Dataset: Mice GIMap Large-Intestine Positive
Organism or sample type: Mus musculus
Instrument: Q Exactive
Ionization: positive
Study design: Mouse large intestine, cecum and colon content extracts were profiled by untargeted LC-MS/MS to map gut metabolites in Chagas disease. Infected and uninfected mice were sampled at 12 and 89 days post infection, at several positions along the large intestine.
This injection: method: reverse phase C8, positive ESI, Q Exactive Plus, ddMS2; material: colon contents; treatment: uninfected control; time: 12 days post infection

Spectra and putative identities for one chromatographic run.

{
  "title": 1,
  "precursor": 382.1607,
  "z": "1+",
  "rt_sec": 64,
  "ions": [[293.1131, 117, "C14H17N2O5+ (loss of C3H7NO2)"], [249.1236, 94, "C13H17N2O3+"], [217.0825, 116, "C8H13N2O5+"], [201.0873, 817, "C8H13N2O4+"], [189.0874, 86, "C7H13N2O4+"], [182.0814, 433, "C9H12NO3+"], [173.1279, 92, "C8H17N2O2+"], [173.0923, 777, "C7H13N2O3+"], [165.0547, 210, "C9H9O3+"], [156.0769, 378, "C6H10N3O2+"], [155.0817, 245, "C7H11N2O2+"], [136.0759, 692, "C8H10NO+"], [120.0809, 516, "C8H10N+"], [119.0493, 113, "C8H7O+"], [110.0714, 371, "C5H8N3+"], [102.0551, 1000, "C4H8NO2+"], [86.0965, 324, "C5H12N+"], [84.0445, 579, "C4H6NO+"], [74.0602, 133, "C3H8NO+"], [72.0809, 160, "C4H10N+"], [70.0653, 124, "C4H8N+"], [60.0447, 95, "C2H6NO+"]]
}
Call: Likely formula C17H23N3O7 ([M+H]+, ion C17H24N3O7+).
Candidates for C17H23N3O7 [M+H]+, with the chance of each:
Glu-Ala-Tyr, CC(NC(=O)C(N)CCC(=O)O)C(=O)NC(Cc1ccc(O)cc1)C(=O)O: 0.49
Ala-Glu-Tyr, CC(N)C(=O)NC(CCC(=O)O)C(=O)NC(Cc1ccc(O)cc1)C(=O)O: 0.09
something else: 0.42

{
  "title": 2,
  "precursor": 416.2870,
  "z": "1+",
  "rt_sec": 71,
  "ions": [[416.2878, 1000, "C19H38N5O5+ (precursor)"], [260.1973, 90, "C12H26N3O3+"], [215.1393, 536, "C10H19N2O3+"], [214.1189, 61, "C9H16N3O3+"], [200.0710, 110, "C12H10NO2+"], [188.0710, 75, "C11H10NO2+"], [186.1239, 95, "C8H16N3O2+"], [147.1129, 310, "C6H15N2O2+"], [143.1180, 161, "C7H15N2O+"], [130.0865, 249, "C6H12NO2+"], [129.1024, 521, "C6H13N2O+"], [127.0867, 64, "C6H11N2O+"], [127.0393, 153, "C6H7O3+"], [110.0716, 104, "C5H8N3+"], [110.0603, 284, "C6H8NO+"], [103.0392, 93, "C4H7O3+"], [86.0965, 980, "C5H12N+"], [85.0285, 129, "C4H5O2+"], [84.0809, 455, "C5H10N+"], [72.0809, 692, "C4H10N+"], [70.0653, 768, "C4H8N+"], [60.0447, 72, "C2H6NO+"]]
}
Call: Likely formula C19H37N5O5 ([M+H]+, ion C19H38N5O5+).

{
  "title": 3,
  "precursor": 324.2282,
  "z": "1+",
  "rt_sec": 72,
  "ions": [[324.2282, 1000, "C17H30N3O3+ (precursor)"], [307.2019, 245, "C17H27N2O3+ (loss of NH3)"], [268.0400, 154], [250.1441, 169, "C14H20NO3+ (loss of C3H10N2)"], [236.1283, 134, "C13H18NO3+ (loss of C4H12N2)"], [224.0497, 78], [179.0705, 92, "C10H11O3+"], [166.0864, 245, "C9H12NO2+"], [159.0766, 147, "C6H11N2O3+"], [137.0599, 545, "C8H9O2+"], [131.0816, 147, "C5H11N2O2+"], [120.0809, 413, "C8H10N+"], [113.0711, 74, "C5H9N2O+"], [112.1122, 217, "C7H14N+"], [110.0714, 118, "C5H8N3+"], [86.0965, 76, "C5H12N+"], [86.0600, 76, "C4H8NO+"], [84.0809, 291, "C5H10N+"], [74.0602, 219, "C3H8NO+"], [72.0809, 394, "C4H10N+"], [70.0653, 128, "C4H8N+"], [58.0655, 120, "C3H8N+"]]
}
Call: Likely formula C17H29N3O3 ([M+H]+, ion C17H30N3O3+).
Candidates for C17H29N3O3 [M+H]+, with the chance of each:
COc1cc(CCC(=O)NCCCCNCCCN)ccc1O (in silico): 0.08
COc1cc(CCC(=O)NCCCNCCCCN)ccc1O (in silico): 0.06
COc1ccc(CCC(=O)NCCCNCCCCN)cc1O (in silico): 0.03
something else: 0.83

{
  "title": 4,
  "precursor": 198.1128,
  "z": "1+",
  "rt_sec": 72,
  "ions": [[198.1131, 1000, "C10H16NO3+ (precursor)"], [180.1017, 268, "C10H14NO2+ (loss of H2O)"], [180.0649, 65], [170.1176, 110, "C9H16NO2+ (loss of CO)"], [168.1019, 102, "C9H14NO2+ (loss of CH2O)"], [162.0550, 83], [152.1069, 167, "C9H14NO+ (loss of CH2O2)"], [152.0708, 178, "C8H10NO2+ (loss of C2H6O)"], [126.0914, 82, "C7H12NO+ (loss of C3H4O2)"], [124.0760, 99, "C7H10NO+ (loss of C3H6O2)"], [124.0397, 69, "C6H6NO2+ (loss of C4H10O)"], [120.0807, 82, "C8H10N+ (loss of C2H6O3)"], [110.0714, 124], [110.0601, 87, "C6H8NO+ (loss of C4H8O2)"], [96.0808, 186, "C6H10N+"], [96.0446, 67, "C5H6NO+"], [86.0965, 89, "C5H12N+"], [86.0601, 89, "C4H8NO+"], [84.0809, 235, "C5H10N+"], [84.0446, 92, "C4H6NO+"], [72.0809, 87, "C4H10N+"], [70.0653, 146, "C4H8N+"]]
}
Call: Ion formula C10H16NO3+; adduct and structure open.

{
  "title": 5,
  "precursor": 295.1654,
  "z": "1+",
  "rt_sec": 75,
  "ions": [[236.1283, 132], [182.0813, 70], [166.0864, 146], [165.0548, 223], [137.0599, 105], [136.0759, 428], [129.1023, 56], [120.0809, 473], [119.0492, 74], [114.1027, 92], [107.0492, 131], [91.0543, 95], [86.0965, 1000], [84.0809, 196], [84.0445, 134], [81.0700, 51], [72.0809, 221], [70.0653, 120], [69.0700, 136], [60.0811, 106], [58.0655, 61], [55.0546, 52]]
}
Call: No confident match or formula.

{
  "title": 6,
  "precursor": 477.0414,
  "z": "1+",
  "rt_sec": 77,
  "ions": [[449.0462, 302, "C18H13N2O12+ (loss of CO)"], [431.0352, 753, "C18H11N2O11+ (loss of CH2O2)"], [405.0558, 73, "C17H13N2O10+ (loss of C2O3)"], [403.0406, 1000, "C17H11N2O10+ (loss of C2H2O3)"], [387.0430, 50], [385.0297, 275, "C17H9N2O9+ (loss of C2H4O4)"], [375.0458, 193, "C16H11N2O9+"], [367.0196, 121], [359.0504, 41, "C16H11N2O8+"], [357.0347, 202, "C16H9N2O8+"], [329.0407, 64, "C15H9N2O7+"], [287.9980, 37], [260.0033, 62, "C8H6NO9+"], [244.0085, 50, "C8H6NO8+"], [162.0551, 216, "C9H8NO2+"], [110.0715, 99], [86.0965, 116], [84.0807, 66], [84.0445, 57], [72.0807, 46], [70.0652, 126], [60.0447, 39]]
}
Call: Formula only (level 4): ion C19H13N2O13+; adduct uncertain.

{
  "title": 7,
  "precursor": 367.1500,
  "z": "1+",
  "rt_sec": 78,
  "ions": [[367.1519, 195, "C17H23N2O7+ (precursor)"], [349.1394, 976], [332.1130, 386, "C17H18NO6+ (loss of H2O + NH3)"], [331.1288, 254], [276.1234, 260, "C15H18NO4+ (loss of C2H5NO3)"], [258.1127, 183, "C15H16NO3+"], [229.0974, 957, "C13H13N2O2+"], [217.0973, 153], [202.0865, 173, "C12H12NO2+"], [188.0708, 748, "C11H10NO2+"], [183.0922, 190, "C12H11N2+"], [170.0600, 195, "C11H8NO+"], [168.0809, 246, "C12H10N+"], [156.0809, 476, "C11H10N+"], [146.0602, 1000, "C9H8NO+"], [144.0809, 838, "C10H10N+"], [132.0809, 310, "C9H10N+"], [130.0653, 451, "C9H8N+"], [118.0653, 334, "C8H8N+"], [110.0714, 181], [84.0809, 212], [70.0653, 220]]
}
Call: [M+H]+ of C17H22N2O7. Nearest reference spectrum 1-beta-D-Glucopyranosyl-L-tryptophan, NC(Cc1cn(C2OC(CO)C(O)C(O)C2O)c2ccccc12)C(=O)O; the fit is partial, so an isomer is as likely.

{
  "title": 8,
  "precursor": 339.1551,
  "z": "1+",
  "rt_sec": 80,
  "ions": [[297.9562, 41], [283.0325, 59], [265.0215, 139], [264.0189, 59], [208.0607, 257, "C10H10NO4+"], [190.0503, 81, "C10H8NO3+"], [162.0551, 517, "C9H8NO2+"], [160.0758, 44, "C10H10NO+"], [136.0757, 33], [132.1021, 737, "C6H14NO2+"], [131.0690, 33], [130.0650, 38], [121.0843, 44], [120.0809, 65, "C8H10N+"], [110.0713, 52], [86.0965, 1000, "C5H12N+"], [84.0808, 98, "C5H10N+"], [84.0443, 33], [74.0601, 33], [72.0809, 76, "C4H10N+"], [70.0652, 112, "C4H8N+"], [69.0701, 41, "C5H9+"]]
}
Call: Ion formula probably C16H23N2O6+.

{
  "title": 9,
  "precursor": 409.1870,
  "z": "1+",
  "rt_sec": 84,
  "ions": [[391.1636, 84], [325.1407, 149], [244.0927, 94], [205.0974, 583, "C11H13N2O2+"], [188.0709, 1000, "C11H10NO2+"], [166.0868, 105, "C9H12NO2+"], [166.0726, 160], [146.0602, 644, "C9H8NO+"], [144.0813, 125, "C10H10N+"], [136.0761, 183, "C8H10NO+"], [130.0655, 77, "C9H8N+"], [129.1022, 196, "C6H13N2O+"], [120.0810, 490, "C8H10N+"], [118.0651, 125, "C8H8N+"], [110.0714, 173, "C5H8N3+"], [96.0444, 101, "C5H6NO+"], [88.0396, 82, "C3H6NO2+"], [86.0965, 414, "C5H12N+"], [84.0808, 356, "C5H10N+"], [84.0446, 249, "C4H6NO+"], [72.0809, 347, "C4H10N+"], [70.0653, 360, "C4H8N+"]]
}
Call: Ion formula C22H25N4O4+; adduct and structure open. Likely class: Indoles and derivatives.

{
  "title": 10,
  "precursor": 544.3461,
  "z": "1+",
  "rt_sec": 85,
  "ions": [[544.3464, 1000, "C24H46N7O7+ (precursor)"], [527.3203, 64, "C24H43N6O7+ (loss of NH3)"], [331.2354, 110], [327.2029, 128, "C15H27N4O4+"], [218.1506, 226, "C9H20N3O3+"], [214.1189, 262, "C9H16N3O3+"], [186.1240, 737, "C8H16N3O2+"], [183.1136, 56, "C9H15N2O2+"], [169.0973, 194, "C8H13N2O2+"], [147.1129, 199, "C6H15N2O2+"], [141.1024, 266, "C7H13N2O+"], [130.0863, 204, "C6H12NO2+"], [129.1023, 243, "C6H13N2O+"], [127.0867, 214, "C6H11N2O+"], [110.0716, 91, "C5H8N3+"], [87.0553, 69, "C3H7N2O+"], [86.0965, 519, "C5H12N+"], [84.0809, 373, "C5H10N+"], [84.0444, 54, "C4H6NO+"], [72.0809, 681, "C4H10N+"], [70.0653, 124, "C4H8N+"], [69.0700, 56, "C5H9+"]]
}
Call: Likely formula C24H45N7O7 ([M+H]+, ion C24H46N7O7+).
Candidates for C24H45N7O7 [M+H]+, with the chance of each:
CCC(C)C(NC(=O)C(NC(=O)C(N)CC(N)=O)C(C)C)C(=O)NC(C)C(=O)NC(CCCCN)C(=O)O (in silico): 0.11
something else: 0.89

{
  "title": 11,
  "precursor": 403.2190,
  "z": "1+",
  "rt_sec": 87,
  "ions": [[403.2248, 112], [272.1250, 161, "C11H18N3O5+"], [215.1398, 108, "C10H19N2O3+"], [203.1395, 373, "C9H19N2O3+"], [201.0871, 492, "C8H13N2O4+"], [188.0713, 97, "C11H10NO2+"], [173.0923, 375, "C7H13N2O3+"], [157.1338, 77, "C8H17N2O+"], [155.0816, 162, "C7H11N2O2+"], [144.0814, 76, "C10H10N+"], [132.1021, 254, "C6H14NO2+"], [129.1022, 92, "C6H13N2O+"], [120.0811, 84, "C8H10N+"], [116.0707, 81, "C5H10NO2+"], [110.0712, 77, "C5H8N3+"], [102.0551, 443, "C4H8NO2+"], [86.0965, 1000, "C5H12N+"], [84.0809, 230, "C5H10N+"], [84.0445, 315, "C4H6NO+"], [74.0601, 95, "C3H8NO+"], [72.0809, 630, "C4H10N+"], [70.0653, 503, "C4H8N+"]]
}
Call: Likely formula C17H30N4O7 ([M+H]+, ion C17H31N4O7+). Likely class: Polypeptides.

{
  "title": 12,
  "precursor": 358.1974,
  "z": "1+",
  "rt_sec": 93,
  "ions": [[358.2012, 67, "C16H28N3O6+ (precursor)"], [340.1869, 35], [330.0454, 33], [287.9985, 76], [260.0036, 33], [245.1134, 71, "C10H17N2O5+"], [229.1555, 41, "C11H21N2O3+"], [209.0923, 184, "C10H13N2O3+"], [181.0973, 167, "C9H13N2O2+"], [162.0553, 36], [132.1021, 302, "C6H14NO2+"], [129.1022, 46, "C6H13N2O+"], [116.0709, 55, "C5H10NO2+"], [110.0714, 69, "C5H8N3+"], [102.0551, 35], [86.0965, 448, "C5H12N+"], [84.0809, 136, "C5H10N+"], [84.0445, 201, "C4H6NO+"], [72.0809, 89, "C4H10N+"], [71.0686, 32], [70.0653, 1000, "C4H8N+"], [70.0289, 47, "C3H4NO+"]]
}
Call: Likely formula C16H27N3O6 ([M+H]+, ion C16H28N3O6+).
Candidates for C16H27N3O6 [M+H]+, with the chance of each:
Pro-Glu-Ile, CCC(C)C(NC(=O)C(CCC(=O)O)NC(=O)C1CCCN1)C(=O)O: 0.12
Glu-Ile-Pro, CCC(C)C(NC(=O)C(N)CCC(=O)O)C(=O)N1CCCC1C(=O)O: 0.03
something else: 0.85

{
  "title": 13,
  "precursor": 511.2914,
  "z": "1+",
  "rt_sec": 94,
  "ions": [[511.2928, 745, "C28H39N4O5+ (precursor)"], [493.2813, 1000, "C28H37N4O4+ (loss of H2O)"], [322.1429, 107, "C18H18N4O2+•"], [265.0863, 518, "C17H13O3+"], [251.0706, 352, "C16H11O3+"], [155.1180, 417, "C8H15N2O+"], [146.0363, 90], [145.0285, 102, "C9H5O2+"], [136.0761, 129, "C8H10NO+"], [132.1023, 71, "C6H14NO2+"], [120.0571, 301, "C8H8O+•"], [119.0493, 339, "C8H7O+"], [113.0709, 83, "C5H9N2O+"], [112.1121, 188, "C7H14N+"], [110.0714, 91, "C5H8N3+"], [100.0758, 290, "C5H10NO+"], [98.0966, 341, "C6H12N+"], [91.0544, 176, "C7H7+"], [86.0965, 190, "C5H12N+"], [84.0809, 475, "C5H10N+"], [72.0810, 88, "C4H10N+"], [70.0652, 117, "C4H8N+"]]
}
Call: Likely formula C28H38N4O5 ([M+H]+, ion C28H39N4O5+).

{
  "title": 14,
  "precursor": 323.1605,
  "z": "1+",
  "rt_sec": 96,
  "ions": [[323.1613, 161, "C16H23N2O5+ (precursor)"], [305.1499, 216, "C16H21N2O4+ (loss of H2O)"], [288.1235, 57, "C16H18NO4+ (loss of H2O + NH3)"], [276.1233, 71, "C15H18NO4+ (loss of CH5NO)"], [204.1347, 35], [185.1075, 123, "C12H13N2+"], [174.0764, 44, "C7H12NO4+"], [162.0551, 32], [156.0809, 53, "C11H10N+"], [144.0810, 1000, "C10H10N+"], [130.0865, 26], [129.1024, 37], [117.0700, 25], [116.0709, 41, "C5H10NO2+"], [110.0713, 27], [87.0554, 21], [86.0966, 76, "C5H12N+"], [84.0809, 109, "C5H10N+"], [72.0809, 79, "C4H10N+"], [70.0653, 82, "C4H8N+"]]
}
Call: Likely formula C16H22N2O5 ([M+H]+, ion C16H23N2O5+).
Candidates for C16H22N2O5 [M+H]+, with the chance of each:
OCC1OC(O)C(NCCc2c[nH]c3ccccc23)C(O)C1O (in silico): 0.07
NCCc1cn(C2OC(CO)C(O)C(O)C2O)c2ccccc12: 0.06
OCC1OC(NCCc2c[nH]c3ccccc23)C(O)C(O)C1O (in silico): 0.03
something else: 0.84

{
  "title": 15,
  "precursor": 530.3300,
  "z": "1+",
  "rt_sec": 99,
  "ions": [[530.3304, 1000, "C23H44N7O7+ (precursor)"], [513.3030, 42, "C23H41N6O7+ (loss of NH3)"], [327.2025, 80, "C15H27N4O4+"], [317.2186, 220, "C14H29N4O4+"], [214.1188, 224, "C9H16N3O3+"], [204.1346, 342, "C8H18N3O3+"], [187.1075, 42, "C8H15N2O3+"], [186.1239, 801, "C8H16N3O2+"], [169.0972, 177, "C8H13N2O2+"], [147.1128, 132, "C6H15N2O2+"], [141.1023, 297, "C7H13N2O+"], [130.0864, 176, "C6H12NO2+"], [129.1024, 272, "C6H13N2O+"], [127.0867, 256, "C6H11N2O+"], [98.0239, 55, "C4H4NO2+"], [96.0810, 39, "C6H10N+"], [87.0554, 96, "C3H7N2O+"], [86.0965, 417, "C5H12N+"], [84.0809, 393, "C5H10N+"], [72.0809, 685, "C4H10N+"], [70.0653, 93, "C4H8N+"], [55.0547, 44, "C4H7+"]]
}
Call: Likely formula C23H43N7O7 ([M+H]+, ion C23H44N7O7+).

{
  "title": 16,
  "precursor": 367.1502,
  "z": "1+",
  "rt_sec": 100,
  "ions": [[367.1532, 253, "C17H23N2O7+ (precursor)"], [349.1393, 563], [332.1130, 265, "C17H18NO6+ (loss of H2O + NH3)"], [331.1288, 149], [276.1233, 151, "C15H18NO4+ (loss of C2H5NO3)"], [229.0974, 625, "C13H13N2O2+"], [217.0975, 318], [202.0861, 125, "C12H12NO2+"], [188.0709, 557, "C11H10NO2+"], [170.0600, 145, "C11H8NO+"], [168.0810, 197, "C12H10N+"], [156.0809, 356, "C11H10N+"], [146.0602, 675, "C9H8NO+"], [144.0809, 1000, "C10H10N+"], [132.0809, 195, "C9H10N+"], [130.0653, 303, "C9H8N+"], [120.0810, 137], [118.0652, 198, "C8H8N+"], [110.0714, 182], [84.0809, 230], [70.0653, 174], [60.0447, 119]]
}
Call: Level 3: C17H22N2O7 | [M+H]+ | 1-beta-D-Glucopyranosyl-L-tryptophan or isomer | NC(Cc1cn(C2OC(CO)C(O)C(O)C2O)c2ccccc12)C(=O)O

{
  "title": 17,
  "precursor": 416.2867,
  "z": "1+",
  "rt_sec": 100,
  "ions": [[416.2877, 975, "C19H38N5O5+ (precursor)"], [214.1191, 98, "C9H16N3O3+"], [200.0708, 168, "C12H10NO2+"], [186.1239, 152, "C8H16N3O2+"], [147.1129, 351, "C6H15N2O2+"], [143.1180, 192, "C7H15N2O+"], [130.0864, 269, "C6H12NO2+"], [129.1023, 525, "C6H13N2O+"], [127.0390, 293, "C6H7O3+"], [110.0713, 111, "C5H8N3+"], [110.0602, 507, "C6H8NO+"], [109.0285, 102, "C6H5O2+"], [103.0392, 135, "C4H7O3+"], [99.0442, 162, "C5H7O2+"], [97.0287, 107, "C5H5O2+"], [86.0965, 993, "C5H12N+"], [85.0285, 217, "C4H5O2+"], [84.0809, 512, "C5H10N+"], [84.0445, 81, "C4H6NO+"], [81.0336, 92, "C5H5O+"], [72.0809, 1000, "C4H10N+"], [70.0652, 310, "C4H8N+"]]
}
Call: Likely formula C19H37N5O5 ([M+H]+, ion C19H38N5O5+).

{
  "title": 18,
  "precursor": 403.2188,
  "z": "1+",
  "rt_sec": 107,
  "ions": [[272.1245, 157, "C11H18N3O5+"], [243.1353, 86], [215.1391, 208, "C10H19N2O3+"], [203.1395, 383, "C9H19N2O3+"], [201.0873, 365, "C8H13N2O4+"], [173.0924, 355, "C7H13N2O3+"], [161.0923, 62, "C6H13N2O3+"], [155.0818, 156, "C7H11N2O2+"], [132.1021, 205, "C6H14NO2+"], [129.1023, 69, "C6H13N2O+"], [120.0815, 69, "C8H10N+"], [116.0710, 80, "C5H10NO2+"], [110.0711, 92, "C5H8N3+"], [102.0551, 494, "C4H8NO2+"], [86.0965, 1000, "C5H12N+"], [84.0809, 190, "C5H10N+"], [84.0445, 332, "C4H6NO+"], [74.0601, 109, "C3H8NO+"], [72.0809, 653, "C4H10N+"], [70.0653, 657, "C4H8N+"], [69.0700, 66, "C5H9+"], [56.0498, 75, "C3H6N+"]]
}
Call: Likely formula C17H30N4O7 ([M+H]+, ion C17H31N4O7+). Likely class: Polypeptides.

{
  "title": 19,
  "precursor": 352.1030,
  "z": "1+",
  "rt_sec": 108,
  "ions": [[274.0924, 69], [253.0932, 39], [208.0606, 144, "C10H10NO4+"], [190.0499, 150, "C10H8NO3+"], [166.0862, 47, "C9H12NO2+"], [162.0551, 1000, "C9H8NO2+"], [143.1180, 62], [136.0759, 56, "C8H10NO+"], [130.0864, 43, "C6H12NO2+"], [129.1022, 38], [127.0392, 84, "C6H7O3+"], [121.0287, 46, "C7H5O2+"], [120.0809, 263, "C8H10N+"], [110.0714, 120], [109.0284, 74, "C6H5O2+"], [86.0965, 150, "C5H12N+"], [84.0809, 137, "C5H10N+"], [84.0445, 76, "C4H6NO+"], [81.0336, 65, "C5H5O+"], [72.0809, 132, "C4H10N+"], [70.0653, 95, "C4H8N+"], [69.0337, 37]]
}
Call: Ion formula C16H18NO8+; adduct and structure open.

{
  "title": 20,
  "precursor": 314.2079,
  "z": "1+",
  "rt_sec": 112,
  "ions": [[314.2078, 1000, "C15H28N3O4+ (precursor)"], [286.0032, 33], [269.1862, 17, "C14H25N2O3+ (loss of CH3NO)"], [268.2024, 195, "C14H26N3O2+ (loss of CH2O2)"], [215.1395, 62], [197.1289, 21], [156.0770, 146, "C6H10N3O2+"], [116.0707, 25, "C5H10NO2+"], [112.0872, 43, "C5H10N3+"], [111.0554, 21, "C5H7N2O+"], [110.0714, 851, "C5H8N3+"], [95.0605, 136, "C5H7N2+"], [93.0449, 58, "C5H5N2+"], [86.0965, 80, "C5H12N+"], [84.0810, 39, "C5H10N+"], [83.0605, 69, "C4H7N2+"], [82.0527, 19], [81.0700, 26, "C6H9+"], [72.0809, 72, "C4H10N+"], [71.0857, 31], [70.0653, 182, "C4H8N+"], [69.0701, 20]]
}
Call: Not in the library, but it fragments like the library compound (CCCCCCCCC(=O)NC(Cc1c[nH]cn1)C(=O)O) offset by +18.0106 = +H2O. 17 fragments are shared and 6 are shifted. That gives C15H28N3O4+. Probably water added: a hydrated form, or a less dehydrated ion of the same compound; the site is not known. The link is tentative.
